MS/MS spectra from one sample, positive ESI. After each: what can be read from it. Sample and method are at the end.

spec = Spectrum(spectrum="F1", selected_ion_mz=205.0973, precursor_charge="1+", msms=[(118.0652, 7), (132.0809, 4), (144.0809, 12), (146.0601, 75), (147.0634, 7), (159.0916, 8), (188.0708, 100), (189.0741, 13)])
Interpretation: Putatively Tryptophan (C11H12N2O2, [M+H]+): c1[nH]c2ccccc2c1CC(N)C(=O)O Ambiguous: O=C(O)CNCc1c[nH]c2ccccc12 fits too. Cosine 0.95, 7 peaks. Eluted at 1.1 min.

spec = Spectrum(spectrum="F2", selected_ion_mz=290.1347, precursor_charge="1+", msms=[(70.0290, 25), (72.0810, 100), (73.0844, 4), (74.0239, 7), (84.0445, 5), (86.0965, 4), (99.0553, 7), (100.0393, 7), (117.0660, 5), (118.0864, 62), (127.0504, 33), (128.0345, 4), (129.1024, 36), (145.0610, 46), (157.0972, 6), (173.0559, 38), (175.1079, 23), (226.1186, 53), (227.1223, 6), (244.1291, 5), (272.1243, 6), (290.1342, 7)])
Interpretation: Fragments: 226.1186 C10H16N3O3+, 145.0610 C5H9N2O3+, 118.0864 C5H12NO2+, 72.0810 C4H10N+. Likely formula C11H19N3O6 ([M+H]+, ion C11H20N3O6+). Eluted at 0.4 min.
Possible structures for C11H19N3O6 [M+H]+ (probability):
Asp-Gly-Val, CC(C)C(NC(=O)CNC(=O)C(N)CC(=O)O)C(=O)O 14%
CC(C)C(NC(=O)CNC(=O)CC(N)C(=O)O)C(=O)O (in silico) 4%
not listed 82%

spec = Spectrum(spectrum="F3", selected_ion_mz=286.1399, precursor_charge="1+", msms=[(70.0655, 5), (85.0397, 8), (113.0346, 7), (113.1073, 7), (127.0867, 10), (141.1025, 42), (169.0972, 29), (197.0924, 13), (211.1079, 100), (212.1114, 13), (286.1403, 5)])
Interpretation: Assigned ions: 211.1079 C10H15N2O3+, 169.0972 C8H13N2O2+, 141.1025 C7H13N2O+. Likely formula C12H19N3O5 ([M+H]+, ion C12H20N3O5+). Likely class: Carboxylic acids and derivatives. Eluted at 1.0 min.
Possible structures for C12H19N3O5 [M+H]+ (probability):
CC(C)CC1NC(=O)C(CC(=O)NCC(=O)O)NC1=O (in silico) 20%
not listed 80%

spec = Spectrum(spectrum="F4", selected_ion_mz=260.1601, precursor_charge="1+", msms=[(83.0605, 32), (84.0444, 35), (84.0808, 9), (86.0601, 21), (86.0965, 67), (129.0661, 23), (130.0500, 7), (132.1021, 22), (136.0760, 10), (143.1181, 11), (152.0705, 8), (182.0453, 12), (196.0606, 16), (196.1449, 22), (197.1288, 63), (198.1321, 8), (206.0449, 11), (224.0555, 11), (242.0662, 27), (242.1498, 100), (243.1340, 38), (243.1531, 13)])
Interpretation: Likely formula C11H21N3O4 ([M+H]+, ion C11H22N3O4+). Likely class: Carboxylic acids and derivatives. Eluted at 0.6 min.
Possible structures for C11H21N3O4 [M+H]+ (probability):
Gln-Ile, CCC(C)C(NC(=O)C(N)CCC(N)=O)C(=O)O 10%
Gln-Leu, CC(C)CC(NC(=O)C(N)CCC(N)=O)C(=O)O 6%
not listed 84%

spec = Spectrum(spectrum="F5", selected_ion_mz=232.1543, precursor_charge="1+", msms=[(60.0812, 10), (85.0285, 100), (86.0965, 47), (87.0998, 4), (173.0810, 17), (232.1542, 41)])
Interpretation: Assigned ions: 173.0810 C8H13O4+, 86.0965 C5H12N+, 85.0285 C4H5O2+. Fragments are those of a acylcarnitine. Mass fits CAR 4:0, C11H21NO4, as [M+H]+. Eluted at 0.7 min.

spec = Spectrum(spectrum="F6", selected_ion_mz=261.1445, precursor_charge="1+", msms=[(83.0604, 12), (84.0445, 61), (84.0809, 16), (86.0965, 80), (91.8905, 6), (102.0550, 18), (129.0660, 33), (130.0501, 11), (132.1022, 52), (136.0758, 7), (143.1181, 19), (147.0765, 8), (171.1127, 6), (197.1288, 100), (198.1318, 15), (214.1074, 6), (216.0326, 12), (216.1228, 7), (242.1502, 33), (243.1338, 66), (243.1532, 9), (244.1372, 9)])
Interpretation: Fragment formulas: 197.1288 C10H17N2O2+, 86.0965 C5H12N+. Likely formula C11H20N2O5 ([M+H]+, ion C11H21N2O5+). Eluted at 0.6 min.
Possible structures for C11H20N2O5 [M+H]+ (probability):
glutamylisoleucine, CCC(C)C(NC(=O)C(N)CCC(=O)O)C(=O)O 43%
Glu-Leu, CC(C)CC(NC(=O)C(N)CCC(=O)O)C(=O)O 3%
gamma-Glu-Ile, CCC(C)C(NC(=O)CCC(N)C(=O)O)C(=O)O 3%
not listed 51%

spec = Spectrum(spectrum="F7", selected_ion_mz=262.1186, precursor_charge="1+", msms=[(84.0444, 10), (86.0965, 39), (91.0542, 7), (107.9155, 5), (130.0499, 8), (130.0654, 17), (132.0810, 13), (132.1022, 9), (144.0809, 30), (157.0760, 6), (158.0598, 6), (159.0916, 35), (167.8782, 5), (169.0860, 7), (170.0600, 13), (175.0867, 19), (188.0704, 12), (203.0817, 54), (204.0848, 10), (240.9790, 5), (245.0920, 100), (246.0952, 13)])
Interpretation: [M+H]+ of C13H15N3O3. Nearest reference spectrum Trp-gly, NC(Cc1c[nH]c2ccccc12)C(=O)NCC(=O)O; the fit is partial, so an isomer is as likely. Class: Organic acids and derivatives > Carboxylic acids and derivatives. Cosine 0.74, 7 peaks. Eluted at 1.3 min.

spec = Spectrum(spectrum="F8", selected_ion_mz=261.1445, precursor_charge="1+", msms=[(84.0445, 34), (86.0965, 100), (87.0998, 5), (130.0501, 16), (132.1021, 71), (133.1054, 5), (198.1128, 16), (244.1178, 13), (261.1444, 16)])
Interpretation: [M+H]+, C11H20N2O5, CC(C)CC(NC(=O)CCC(N)C(=O)O)C(=O)O, gamma-Glutamylleucine [level 2] Regioisomers cannot be ruled out by MS2. Eluted at 1.2 min.

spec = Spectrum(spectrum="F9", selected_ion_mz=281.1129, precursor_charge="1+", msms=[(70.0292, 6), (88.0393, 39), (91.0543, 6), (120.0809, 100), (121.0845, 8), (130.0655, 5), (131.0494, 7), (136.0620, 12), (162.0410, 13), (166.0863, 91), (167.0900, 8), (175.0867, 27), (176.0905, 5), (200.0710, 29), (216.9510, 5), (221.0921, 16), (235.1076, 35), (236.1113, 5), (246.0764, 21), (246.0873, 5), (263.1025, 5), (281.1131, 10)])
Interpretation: Marker ions: 120.0809 phenylalanine immonium. Level 2: Asp-Phe | C13H16N2O5 | [M+H]+ | O=C(O)C(Cc1ccccc1)N=C(O)C(N)CC(=O)O. Belongs to Organic acids and derivatives / Carboxylic acids and derivatives. Eluted at 1.1 min.

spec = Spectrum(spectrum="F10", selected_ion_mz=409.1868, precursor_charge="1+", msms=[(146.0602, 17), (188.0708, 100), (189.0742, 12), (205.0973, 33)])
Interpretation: Main product ions: 205.0973 C11H13N2O2+, 188.0708 C11H10NO2+, 146.0602 C9H8NO+. The ion is C22H25N4O4+. Eluted at 1.1 min.
Possible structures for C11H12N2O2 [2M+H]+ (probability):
Tryptophan, NC(Cc1c[nH]c2ccccc12)C(=O)O 30%
not listed 70%

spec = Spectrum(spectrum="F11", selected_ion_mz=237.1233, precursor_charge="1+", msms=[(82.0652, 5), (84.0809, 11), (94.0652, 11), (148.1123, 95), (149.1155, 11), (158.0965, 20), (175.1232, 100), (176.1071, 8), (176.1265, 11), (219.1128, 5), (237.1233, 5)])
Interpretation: The ion is C12H17N2O3+. Eluted at 0.8 min.
Possible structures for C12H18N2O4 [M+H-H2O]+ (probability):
pyrraline, NC(CCCCn1c(C=O)ccc1CO)C(=O)O 25%
not listed 75%

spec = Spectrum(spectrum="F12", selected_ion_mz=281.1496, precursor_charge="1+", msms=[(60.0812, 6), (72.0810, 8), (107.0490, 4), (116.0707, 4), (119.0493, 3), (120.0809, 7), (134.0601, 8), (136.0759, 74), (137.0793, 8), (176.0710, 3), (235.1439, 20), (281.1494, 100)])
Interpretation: The ion is C14H21N2O4+. Likely class: Carboxylic acids and derivatives. Eluted at 0.7 min.
Possible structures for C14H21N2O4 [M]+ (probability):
C[N+](C)(C)CC(=O)NC(Cc1ccc(O)cc1)C(=O)O 30%
not listed 70%

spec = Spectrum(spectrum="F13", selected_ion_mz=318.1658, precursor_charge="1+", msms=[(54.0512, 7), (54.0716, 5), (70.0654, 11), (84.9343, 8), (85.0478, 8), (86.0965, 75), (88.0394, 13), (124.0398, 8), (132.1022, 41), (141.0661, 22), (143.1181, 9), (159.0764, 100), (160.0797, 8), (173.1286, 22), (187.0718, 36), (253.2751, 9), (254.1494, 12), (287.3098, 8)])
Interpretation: Fragment formulas: 159.0764 C6H11N2O3+, 86.0965 C5H12N+. Likely formula C13H23N3O6 ([M+H]+, ion C13H24N3O6+). Likely class: Polypeptides. Eluted at 1.0 min.
Possible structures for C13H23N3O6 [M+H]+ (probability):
Asp-Ala-Leu, CC(C)CC(NC(=O)C(C)NC(=O)C(N)CC(=O)O)C(=O)O 18%
Asp-Ala-Ile, CCC(C)C(NC(=O)C(C)NC(=O)C(N)CC(=O)O)C(=O)O 11%
not listed 71%

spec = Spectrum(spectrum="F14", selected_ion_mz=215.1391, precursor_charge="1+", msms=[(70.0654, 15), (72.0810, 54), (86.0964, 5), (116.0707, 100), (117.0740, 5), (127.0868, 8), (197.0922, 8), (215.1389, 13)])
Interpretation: Fragments: 116.0707 C5H10NO2+, 86.0964 C5H12N+, 72.0810 C4H10N+, 70.0654 C4H8N+. [M+H]+ of Valylproline (C10H18N2O3); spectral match. CC(C)C(N)C(=O)N1CCCC1C(=O)O. Class: Organic acids and derivatives > Carboxylic acids and derivatives. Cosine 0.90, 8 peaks. Eluted at 0.6 min.

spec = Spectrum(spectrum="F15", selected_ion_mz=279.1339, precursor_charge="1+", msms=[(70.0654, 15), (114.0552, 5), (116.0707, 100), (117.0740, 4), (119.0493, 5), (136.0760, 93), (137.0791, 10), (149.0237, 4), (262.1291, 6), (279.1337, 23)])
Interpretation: [M+H]+, C14H18N2O4, NC(Cc1ccc(O)cc1)C(=O)N1CCCC1C(=O)O, tyrosyl-proline [level 2]. Belongs to Organic acids and derivatives > Carboxylic acids and derivatives. Eluted at 0.7 min.

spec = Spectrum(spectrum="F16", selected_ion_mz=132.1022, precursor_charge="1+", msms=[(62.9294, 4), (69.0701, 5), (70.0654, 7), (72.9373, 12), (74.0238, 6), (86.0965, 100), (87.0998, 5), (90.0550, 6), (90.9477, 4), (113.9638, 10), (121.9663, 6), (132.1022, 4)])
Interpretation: Peaks explained: 90.0550 C3H8NO2+, 86.0965 C5H12N+, 74.0238 C2H4NO2+, 70.0654 C4H8N+. Likely formula C6H13NO2 ([M+H]+, ion C6H14NO2+). Likely class: Carboxylic acids and derivatives. Eluted at 1.0 min.
Possible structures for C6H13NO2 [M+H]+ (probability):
Leucine, CC(C)CC(N)C(=O)O 28%
Isoleucine, CCC(C)C(N)C(=O)O 12%
Norleucine, CCCCC(N)C(=O)O 5%
not listed 55%

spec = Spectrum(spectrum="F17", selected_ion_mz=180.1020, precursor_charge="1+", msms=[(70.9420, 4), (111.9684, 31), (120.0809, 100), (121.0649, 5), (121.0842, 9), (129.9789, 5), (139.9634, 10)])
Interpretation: C10H13NO2, seen as [M+H]+; assigned to Methyl l-phenylalaninate, COC(=O)C(N)Cc1ccccc1. Eluted at 1.5 min.
Possible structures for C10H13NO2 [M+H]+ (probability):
Methyl l-phenylalaninate, COC(=O)C(N)Cc1ccccc1 99%
not listed 1%

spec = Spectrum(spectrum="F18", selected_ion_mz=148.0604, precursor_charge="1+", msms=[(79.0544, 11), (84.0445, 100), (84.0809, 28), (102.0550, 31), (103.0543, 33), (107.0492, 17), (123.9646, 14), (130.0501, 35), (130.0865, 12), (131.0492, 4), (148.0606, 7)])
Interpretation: Main product ions: 130.0501 C5H8NO3+, 102.0550 C4H8NO2+, 84.0445 C4H6NO+. C5H9NO4, seen as [M+H]+; assigned to glutamic acid, NC(CCC(=O)O)C(=O)O. Likely class: Carboxylic acids and derivatives. Eluted at 0.6 min.
Possible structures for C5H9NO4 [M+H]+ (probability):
glutamic acid, NC(CCC(=O)O)C(=O)O 94%
not listed 6%

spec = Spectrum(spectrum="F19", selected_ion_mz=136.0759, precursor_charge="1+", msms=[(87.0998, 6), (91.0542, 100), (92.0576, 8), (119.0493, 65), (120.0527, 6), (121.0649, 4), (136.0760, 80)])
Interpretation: The ion is C8H10NO+. May be an in-source fragment. Eluted at 0.4 min.

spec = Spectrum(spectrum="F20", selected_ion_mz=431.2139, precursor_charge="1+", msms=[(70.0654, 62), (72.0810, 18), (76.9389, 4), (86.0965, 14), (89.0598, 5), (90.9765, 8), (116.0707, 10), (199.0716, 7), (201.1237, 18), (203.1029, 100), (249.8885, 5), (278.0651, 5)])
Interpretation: Likely formula C18H30N4O8 ([M+H]+, ion C18H31N4O8+). Likely class: Polypeptides. Eluted at 1.2 min.
Possible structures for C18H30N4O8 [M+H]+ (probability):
CCC(C)C(NC(=O)C(N)CC(=O)O)C(=O)N1CCCC1C(=O)NC(CO)C(=O)O (in silico) 11%
CC(C)CC(NC(=O)C(N)CC(=O)O)C(=O)N1CCCC1C(=O)NC(CO)C(=O)O (in silico) 6%
not listed 83%

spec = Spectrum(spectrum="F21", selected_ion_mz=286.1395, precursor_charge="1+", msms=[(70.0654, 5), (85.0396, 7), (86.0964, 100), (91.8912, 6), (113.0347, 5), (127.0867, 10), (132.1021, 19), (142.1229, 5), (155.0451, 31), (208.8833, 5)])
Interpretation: Likely formula C12H19N3O5 ([M+H]+, ion C12H20N3O5+). Likely class: Carboxylic acids and derivatives. Eluted at 1.6 min.
Possible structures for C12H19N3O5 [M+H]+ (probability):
CC(C)CC(NC(=O)CCC1NC(=O)NC1=O)C(=O)O 26%
not listed 74%

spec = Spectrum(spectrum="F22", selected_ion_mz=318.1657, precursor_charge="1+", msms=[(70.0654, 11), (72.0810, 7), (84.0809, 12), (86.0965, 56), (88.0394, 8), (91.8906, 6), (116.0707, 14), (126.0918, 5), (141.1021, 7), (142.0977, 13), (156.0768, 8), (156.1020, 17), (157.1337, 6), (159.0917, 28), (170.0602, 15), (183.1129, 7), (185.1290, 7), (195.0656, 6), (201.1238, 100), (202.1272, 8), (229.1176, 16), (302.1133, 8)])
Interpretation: Likely formula C13H23N3O6 ([M+H]+, ion C13H24N3O6+). Likely class: Polypeptides. Eluted at 0.6 min.
Possible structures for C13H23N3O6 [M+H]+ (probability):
Asp-Ile-Ala, CCC(C)C(NC(=O)C(N)CC(=O)O)C(=O)NC(C)C(=O)O 30%
Ile-Asp-Ala, CCC(C)C(N)C(=O)NC(CC(=O)O)C(=O)NC(C)C(=O)O 4%
not listed 66%

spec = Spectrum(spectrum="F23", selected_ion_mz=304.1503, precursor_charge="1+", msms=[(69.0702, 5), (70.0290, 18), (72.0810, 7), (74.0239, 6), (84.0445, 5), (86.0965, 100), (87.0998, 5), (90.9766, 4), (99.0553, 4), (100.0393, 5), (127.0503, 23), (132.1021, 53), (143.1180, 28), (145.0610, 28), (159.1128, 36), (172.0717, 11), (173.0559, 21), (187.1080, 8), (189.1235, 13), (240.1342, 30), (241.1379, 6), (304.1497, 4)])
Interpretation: Likely formula C12H21N3O6 ([M+H]+, ion C12H22N3O6+). Eluted at 0.8 min.
Possible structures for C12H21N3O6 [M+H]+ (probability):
Asp-Gly-Ile, CCC(C)C(NC(=O)CNC(=O)C(N)CC(=O)O)C(=O)O 12%
Asp-Gly-Leu, CC(C)CC(NC(=O)CNC(=O)C(N)CC(=O)O)C(=O)O 5%
Gly-Asp-Ile, CCC(C)C(NC(=O)C(CC(=O)O)NC(=O)CN)C(=O)O 3%
not listed 80%

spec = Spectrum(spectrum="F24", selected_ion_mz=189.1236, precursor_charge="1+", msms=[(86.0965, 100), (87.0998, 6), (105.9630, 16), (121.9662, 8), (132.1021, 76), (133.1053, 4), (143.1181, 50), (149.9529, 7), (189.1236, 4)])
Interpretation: Likely formula C8H16N2O3 ([M+H]+, ion C8H17N2O3+). Likely class: Carboxylic acids and derivatives. Eluted at 0.7 min.
Possible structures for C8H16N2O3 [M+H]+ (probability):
Gly-Ile, CCC(C)C(NC(=O)CN)C(=O)O 15%
Gly-Leu, CC(C)CC(NC(=O)CN)C(=O)O 12%
not listed 73%

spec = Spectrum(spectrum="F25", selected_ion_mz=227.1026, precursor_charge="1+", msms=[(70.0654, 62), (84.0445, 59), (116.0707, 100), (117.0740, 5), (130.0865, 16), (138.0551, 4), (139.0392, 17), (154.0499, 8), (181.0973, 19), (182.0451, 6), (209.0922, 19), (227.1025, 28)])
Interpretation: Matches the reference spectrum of PyroGlu-Pro. Formula C10H14N2O4, ion [M+H]+, structure N1C(=O)CCC1C(=O)N1CCCC1C(=O)O. Eluted at 0.6 min.

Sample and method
Organism or sample type: Homo sapiens
Mass spectrometer: Q Exactive
Study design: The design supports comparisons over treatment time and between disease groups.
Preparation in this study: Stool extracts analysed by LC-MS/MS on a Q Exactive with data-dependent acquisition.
Time: week 2
Clinical group: Crohn's disease
Material: feces
Study: Untargeted Metabolomics Samples UCSD
